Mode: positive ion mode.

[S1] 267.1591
pk 195.174 100 C13H23O+ loss of C2O3 / pk 177.164 84 C13H21+ loss of C2H2O4 / pk 109.101 68 C8H13+ / pk 123.117 62 C9H15+ / pk 121.101 62 C9H13+ / pk 137.132 55 C10H17+ / pk 181.159 42 / pk 98.984 37 / pk 135.117 35 C10H15+ / pk 169.086 34 C9H13O3+ loss of C6H10O / pk 83.085 23 C6H11+ / pk 167.145 22 / pk 99.081 22 C6H11O+ / pk 59.920 21
-> The ion is C15H23O4+. Confidence 0.99. Retention time: 106 s. Collision energy 30.

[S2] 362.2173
pk 99.044 100 C5H7O2+ / pk 88.112 41 / pk 97.065 38 C6H9O+ / pk 113.060 35 C6H9O2+ / pk 115.075 35 C6H11O2+ / pk 123.080 30 C8H11O+ / pk 78.907 26
-> The ion is C17H32NO7+. Confidence 0.97. Retention time: 105 s. Collision energy 30.

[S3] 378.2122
pk 99.044 100 C5H7O2+ / pk 97.064 72 C6H9O+ / pk 57.033 54 C3H5O+ / pk 113.060 48 C6H9O2+ / pk 141.091 45 C8H13O2+ / pk 88.112 43 C5H14N+ / pk 71.049 40 C4H7O+ / pk 131.070 37 C6H11O3+ / pk 101.059 37 C5H9O2+ / pk 74.096 35 C4H12N+
-> Ion formula probably C17H32NO8+. Confidence 0.72. Retention time: 112 s. Collision energy 30.

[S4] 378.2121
pk 99.044 100 C5H7O2+ / pk 97.065 98 C6H9O+ / pk 57.033 55 C3H5O+ / pk 113.059 50 C6H9O2+ / pk 101.060 47 C5H9O2+ / pk 123.080 40 C8H11O+ / pk 115.075 38 C6H11O2+ / pk 71.049 37 C4H7O+ / pk 111.080 34 C7H11O+ / pk 59.049 33 C3H7O+ / pk 85.065 32 C5H9O+ / pk 95.085 27 C7H11+ / pk 141.091 27 C8H13O2+ / pk 55.054 27 C4H7+ / pk 142.099 27 / pk 131.070 26 C6H11O3+ / pk 109.101 17 C8H13+ / pk 88.112 17 / pk 99.080 16 C6H11O+ / pk 73.065 16 C4H9O+ / pk 74.096 15 / pk 137.097 14
-> The ion is C17H32NO8+. Confidence 0.91. Retention time: 106 s. Collision energy 30.

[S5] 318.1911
pk 99.044 100 C5H7O2+ / pk 97.065 75 C6H9O+ / pk 115.075 61 C6H11O2+ / pk 113.059 42 C6H9O2+ / pk 101.060 35 C5H9O2+ / pk 157.086 33 C8H13O3+ / pk 127.075 25 C7H11O2+ / pk 149.092 23 / pk 73.989 22 / pk 301.905 22
-> C15H28NO6+; most likely C15H24O6 as [M+NH4]+. No structure assigned. Confidence 0.89. Retention time: 105 s. Collision energy 30.

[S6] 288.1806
pk 106.086 100 C4H12NO2+ / pk 88.076 22 C4H10NO+ / pk 196.240 15
-> The ion is C14H26NO5+. Confidence 0.93. Retention time: 117 s. Collision energy 30.

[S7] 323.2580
pk 127.112 100 C8H15O+ / pk 179.143 66 C12H19O+ / pk 197.154 56 C12H21O2+ / pk 123.080 50 C8H11O+ / pk 149.023 47 / pk 323.258 47 C20H35O3+ (precursor) / pk 123.116 44 C9H15+ / pk 109.101 43 C8H13+ / pk 83.049 37 C5H7O+ / pk 83.085 31 C6H11+ / pk 241.097 31 / pk 181.122 31 C11H17O2+ / pk 146.955 28 / pk 69.044 28
-> Ion formula probably C20H35O3+. Confidence 0.79. Retention time: 117 s. Collision energy 30.

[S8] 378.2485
pk 99.044 100 C5H7O2+ / pk 57.033 92 C3H5O+ / pk 97.065 83 C6H9O+ / pk 101.059 65 C5H9O2+ / pk 115.075 45 C6H11O2+ / pk 113.060 37 C6H9O2+ / pk 131.071 32 C6H11O3+ / pk 371.151 31 / pk 79.046 29 / pk 179.839 26
-> The ion is C18H36NO7+. Confidence 0.90. Retention time: 104 s. Collision energy 30.

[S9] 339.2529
pk 109.101 100 C8H13+ / pk 153.127 82 C10H17O+ / pk 151.149 79 / pk 127.112 74 C8H15O+ / pk 135.117 74 C10H15+ / pk 95.086 73 C7H11+ / pk 321.281 68 / pk 121.101 66 C9H13+ / pk 149.133 61 C11H17+ / pk 79.083 58
-> The ion is C20H35O4+. Confidence 0.98. Retention time: 105 s. Collision energy 30.

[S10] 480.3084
pk 184.073 100 C5H15NO4P+ / pk 104.107 72 C5H14NO+ / pk 185.077 33 / pk 105.110 19 / pk 119.085 18 C9H11+ / pk 130.019 11 / pk 59.061 9 / pk 401.103 8
-> Level 3: LPC 15:1 | C23H46NO7P | [M+H]+. Retention time: 112 s. Collision energy 30.

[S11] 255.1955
pk 109.101 100 C8H13+ / pk 111.044 83 C6H7O2+ / pk 95.086 82 C7H11+ / pk 62.060 64 / pk 135.117 59 C10H15+ / pk 127.112 56 C8H15O+ / pk 237.185 53 C15H25O2+ loss of H2O / pk 177.165 53 / pk 85.925 50
-> The ion is C15H27O3+. Confidence 0.94. Retention time: 104 s. Collision energy 30.

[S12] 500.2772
pk 359.257 100 C23H35O3+ / pk 62.060 33 C2H8NO+ / pk 95.085 23 C7H11+ / pk 201.164 20 C15H21+ / pk 119.085 20 C9H11+ / pk 121.101 20 C9H13+ / pk 328.262 17 C22H34NO+ / pk 129.055 17 C6H9O3+ / pk 131.086 16 C10H11+ / pk 67.054 16 C5H7+ / pk 145.101 15 C11H13+ / pk 173.133 14 C13H17+ / pk 105.070 11 C8H9+ / pk 79.054 11 C6H7+ / pk 100.918 11 / pk 93.070 10 C7H9+ / pk 107.085 10 C8H11+ / pk 149.108 10 / pk 74.097 9 C4H12N+ / pk 360.263 9 / pk 163.116 9 / pk 185.815 8
-> [M+H]+ of LPE 20:5, C25H42NO7P (rule-based lipid annotation). Retention time: 117 s. Collision energy 30.

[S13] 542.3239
pk 184.073 100 C5H15NO4P+ / pk 104.107 19 C5H14NO+ / pk 542.323 5 C28H49NO7P+ (precursor) / pk 86.096 4 / pk 524.314 3
-> [M+H]+ of LPC 20:5, C28H48NO7P (rule-based lipid annotation). Double-bond position and branching are not determined. Retention time: 104 s. Collision energy 30.

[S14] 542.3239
pk 184.073 100 C5H15NO4P+ / pk 104.107 64 C5H14NO+ / pk 542.323 15 C28H49NO7P+ (precursor) / pk 86.096 7 C5H12N+ / pk 524.313 7 C28H47NO6P+ loss of H2O / pk 125.000 2
-> Lipid: LPC 20:5 (C28H48NO7P, [M+H]+). Retention time: 117 s. Collision energy 30.

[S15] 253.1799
pk 113.060 100 C6H9O2+ / pk 59.011 79 / pk 95.086 62 C7H11+ / pk 123.080 58 C8H11O+
-> The ion is C15H25O3+. Confidence 0.98. Retention time: 111 s. Collision energy 30.
Structure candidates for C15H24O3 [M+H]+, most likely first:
5% Illudosin, CC(C=O)=C1C(O)CC1(C)C1CC(C)(C)CC1O
5% cyclohexyloxymethyl bicyclo[2.2.1]heptane-2-carboxylate, O=C(OCOC1CCCCC1)C1CC2CCC1C2
90% something else

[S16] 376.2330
pk 97.065 100 C6H9O+ / pk 113.060 56 C6H9O2+ / pk 99.044 53 C5H7O2+ / pk 109.064 43 C7H9O+ / pk 117.004 39 / pk 101.060 38 C5H9O2+
-> Ion formula probably C18H34NO7+. Confidence 0.88. Retention time: 111 s. Collision energy 30.

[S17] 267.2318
pk 195.174 100 C13H23O+ loss of C4H8O / pk 267.232 67 C17H31O2+ (precursor) / pk 98.984 63 / pk 137.132 56 C10H17+ / pk 177.164 51 C13H21+ loss of C4H10O2 / pk 121.101 46 C9H13+ / pk 169.086 44 / pk 109.101 41 C8H13+ / pk 123.117 39 C9H15+ / pk 135.117 39 C10H15+ / pk 125.096 37 C8H13O+ / pk 123.081 33 C8H11O+ / pk 127.111 31 C8H15O+ / pk 167.143 30 C11H19O+ / pk 69.070 30 C5H9+ / pk 57.070 27 C4H9+ / pk 139.112 26 C9H15O+ / pk 231.210 26 C17H27+ loss of 2 H2O / pk 113.095 25 C7H13O+ / pk 95.085 22 C7H11+ / pk 181.158 22 C12H21O+ loss of C5H10O / pk 63.903 19
-> The ion is C17H31O2+. Confidence 1.00. Retention time: 106 s. Collision energy 30.

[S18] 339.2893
pk 123.117 100 C9H15+ / pk 321.281 96 / pk 109.101 74 C8H13+ / pk 155.143 71 C10H19O+ / pk 125.096 60 C8H13O+ / pk 165.967 52 / pk 169.122 50 C10H17O2+ / pk 153.091 49 C9H13O2+ / pk 305.861 45
-> The ion is C21H39O3+. May be an in-source fragment. Confidence 0.93. Retention time: 109 s. Collision energy 30.

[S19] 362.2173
pk 99.044 100 C5H7O2+ / pk 97.065 59 C6H9O+ / pk 115.075 54 C6H11O2+ / pk 113.060 47 C6H9O2+ / pk 101.059 42 C5H9O2+ / pk 212.945 42 / pk 157.086 42 C8H13O3+ / pk 130.868 34 / pk 329.116 33 / pk 149.950 29
-> The ion is C17H32NO7+. Confidence 0.97. Retention time: 117 s. Collision energy 30.
Structure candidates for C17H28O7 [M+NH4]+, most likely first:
11% [6-oxo-6-(2-prop-2-enoyloxyethoxy)hexyl] 6-hydroxyhexanoate, C=CC(=O)OCCOC(=O)CCCCCOC(=O)CCCCCO
4% C=CC(=O)OCCCOC(C1COC(C)(C)O1)C1COC(C)(C)O1
85% something else

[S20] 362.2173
pk 99.044 100 C5H7O2+ / pk 113.060 67 C6H9O2+ / pk 97.065 65 C6H9O+ / pk 104.992 50 / pk 101.060 46 C5H9O2+ / pk 248.008 33 / pk 109.064 30 C7H9O+
-> The ion is C17H32NO7+. Confidence 0.97. Retention time: 111 s. Collision energy 30.
Structure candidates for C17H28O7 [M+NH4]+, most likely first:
11% [6-oxo-6-(2-prop-2-enoyloxyethoxy)hexyl] 6-hydroxyhexanoate, C=CC(=O)OCCOC(=O)CCCCCOC(=O)CCCCCO
4% C=CC(=O)OCCCOC(C1COC(C)(C)O1)C1COC(C)(C)O1
85% something else

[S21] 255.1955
pk 195.139 100 C12H19O2+ loss of C3H8O / pk 109.101 94 C8H13+ / pk 237.187 92 / pk 167.106 88 C10H15O2+ loss of C5H12O / pk 95.085 88 C7H11+ / pk 123.081 83 C8H11O+ / pk 97.065 78 C6H9O+ / pk 173.186 65
-> C15H27O3+; most likely C15H26O3 as [M+H]+. No structure assigned. Confidence 0.92. Retention time: 113 s. Collision energy 30.

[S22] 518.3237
pk 184.073 100 C5H15NO4P+ / pk 104.107 17 C5H14NO+ / pk 518.323 5 C26H49NO7P+ (precursor) / pk 86.096 3 / pk 500.313 3
-> Lipid: LPC 18:3 (C26H48NO7P, [M+H]+). Retention time: 109 s. Collision energy 30.

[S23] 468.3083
pk 184.073 100 C5H15NO4P+ / pk 104.107 65 C5H14NO+ / pk 468.309 22 C22H47NO7P+ (precursor) / pk 450.297 10 C22H45NO6P+ loss of H2O / pk 86.097 4 C5H12N+ / pk 285.243 4 / pk 52.034 2 / pk 89.059 2
-> Level 3: LPC 14:0 | C22H46NO7P | [M+H]+. Retention time: 117 s. Collision energy 30.

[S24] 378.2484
pk 99.044 100 C5H7O2+ / pk 97.065 97 C6H9O+ / pk 57.033 63 C3H5O+ / pk 113.060 56 C6H9O2+ / pk 101.059 52 C5H9O2+ / pk 55.054 42 C4H7+ / pk 123.081 37 C8H11O+
-> C18H36NO7+; most likely C18H32O7 as [M+NH4]+. No structure assigned. Confidence 0.91. Retention time: 112 s. Collision energy 30.

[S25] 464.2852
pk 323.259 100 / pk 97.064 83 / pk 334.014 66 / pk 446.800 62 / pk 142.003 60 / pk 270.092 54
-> No confident match or formula. Retention time: 117 s. Collision energy 30.

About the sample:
Source: Caenorhabditis elegans
Acquired on: Thermo Orbitrap ID-X Tribrid
Genotype: wild type
Method: positive mode lipidomics, C18
Material: whole worms (day 1 adults)
Medium: NGM plates with OP50, 51 mM NaCl
Time: day 1 adult
This injection: sample source: C.Elegans tissue
Data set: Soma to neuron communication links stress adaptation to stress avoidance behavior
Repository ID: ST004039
